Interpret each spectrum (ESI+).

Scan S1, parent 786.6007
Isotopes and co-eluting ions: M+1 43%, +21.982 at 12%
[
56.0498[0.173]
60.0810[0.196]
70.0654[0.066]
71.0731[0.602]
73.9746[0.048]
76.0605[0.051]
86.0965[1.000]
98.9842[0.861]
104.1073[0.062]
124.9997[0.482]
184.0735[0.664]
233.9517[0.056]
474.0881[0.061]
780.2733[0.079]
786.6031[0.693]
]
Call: Main product ions: 184.0735 C5H15NO4P+, 98.9842 H4O4P+, 86.0965 C5H12N+. Level 3: PC 36:2 | C44H84NO8P | [M+H]+. Only the total of carbons and double bonds is known. Elutes at 457 s. Energy setting: 53.

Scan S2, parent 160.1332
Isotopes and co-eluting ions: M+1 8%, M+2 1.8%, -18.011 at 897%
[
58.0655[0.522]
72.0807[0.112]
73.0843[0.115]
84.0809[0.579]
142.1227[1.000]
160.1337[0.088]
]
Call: Fragment formulas: 142.1227 C8H16NO+, 84.0809 C5H10N+. Composition C8H18NO2+; not identified further. Elutes at 454 s. Energy setting: 53.

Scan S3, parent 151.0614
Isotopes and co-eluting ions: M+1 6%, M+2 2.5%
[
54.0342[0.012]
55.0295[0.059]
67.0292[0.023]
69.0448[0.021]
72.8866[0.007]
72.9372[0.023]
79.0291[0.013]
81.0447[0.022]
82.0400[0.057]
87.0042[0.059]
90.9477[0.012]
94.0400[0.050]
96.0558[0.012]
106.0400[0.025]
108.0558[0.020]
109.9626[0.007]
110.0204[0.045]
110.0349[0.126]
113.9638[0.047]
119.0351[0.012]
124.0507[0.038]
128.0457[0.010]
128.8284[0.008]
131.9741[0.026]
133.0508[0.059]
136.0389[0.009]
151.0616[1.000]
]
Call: Fragment formulas: 133.0508 C6H5N4+, 124.0507 C5H6N3O+, 110.0349 C4H4N3O+, 94.0400 C4H4N3+, 82.0400 C3H4N3+, 55.0295 C2H3N2+. Composition C6H7N4O+; not identified further. Elutes at 466 s. Energy setting: 53.

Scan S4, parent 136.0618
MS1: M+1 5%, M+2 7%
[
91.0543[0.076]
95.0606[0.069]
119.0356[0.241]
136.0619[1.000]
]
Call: Composition C5H6N5+; not identified further. Elutes at 460 s. Energy setting: 53.

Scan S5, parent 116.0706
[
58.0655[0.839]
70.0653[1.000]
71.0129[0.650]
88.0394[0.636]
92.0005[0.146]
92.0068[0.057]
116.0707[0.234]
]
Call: Assigned ions: 88.0394 C3H6NO2+, 71.0129 C3H3O2+, 70.0653 C4H8N+, 58.0655 C3H8N+. Likely formula C5H9NO2 ([M+H]+, ion C5H10NO2+). Elutes at 457 s. Energy setting: 53.

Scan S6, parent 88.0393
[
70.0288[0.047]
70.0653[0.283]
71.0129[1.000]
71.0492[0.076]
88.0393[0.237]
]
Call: Assigned ions: 71.0129 C3H3O2+, 70.0288 C3H4NO+. Composition C3H6NO2+; not identified further. Elutes at 460 s. Energy setting: 53.

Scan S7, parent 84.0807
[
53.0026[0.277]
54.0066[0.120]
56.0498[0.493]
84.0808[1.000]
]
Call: Composition C5H10N+; not identified further. Elutes at 456 s. Energy setting: 53.

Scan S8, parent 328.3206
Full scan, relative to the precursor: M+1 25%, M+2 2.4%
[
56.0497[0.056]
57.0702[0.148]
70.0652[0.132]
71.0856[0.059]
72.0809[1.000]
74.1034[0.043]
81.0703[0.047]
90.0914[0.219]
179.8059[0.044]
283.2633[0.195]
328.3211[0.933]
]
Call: Fragment formulas: 90.0914 C4H12NO+, 72.0809 C4H10N+. Likely formula C20H41NO2 ([M+H]+, ion C20H42NO2+). Elutes at 463 s. Energy setting: 53.
Chance of each structure for C20H41NO2 [M+H]+: 2-(dimethylamino)ethyl hexadecanoate, CCCCCCCCCCCCCCCC(=O)OCCN(C)C 0.16 | 1-(dimethylamino)ethyl hexadecanoate, CCCCCCCCCCCCCCCC(=O)OC(C)N(C)C 0.09 | something else 0.75

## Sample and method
MS platform: Thermo Q Exactive Orbitrap
Sample metadata: run type: blank
Project: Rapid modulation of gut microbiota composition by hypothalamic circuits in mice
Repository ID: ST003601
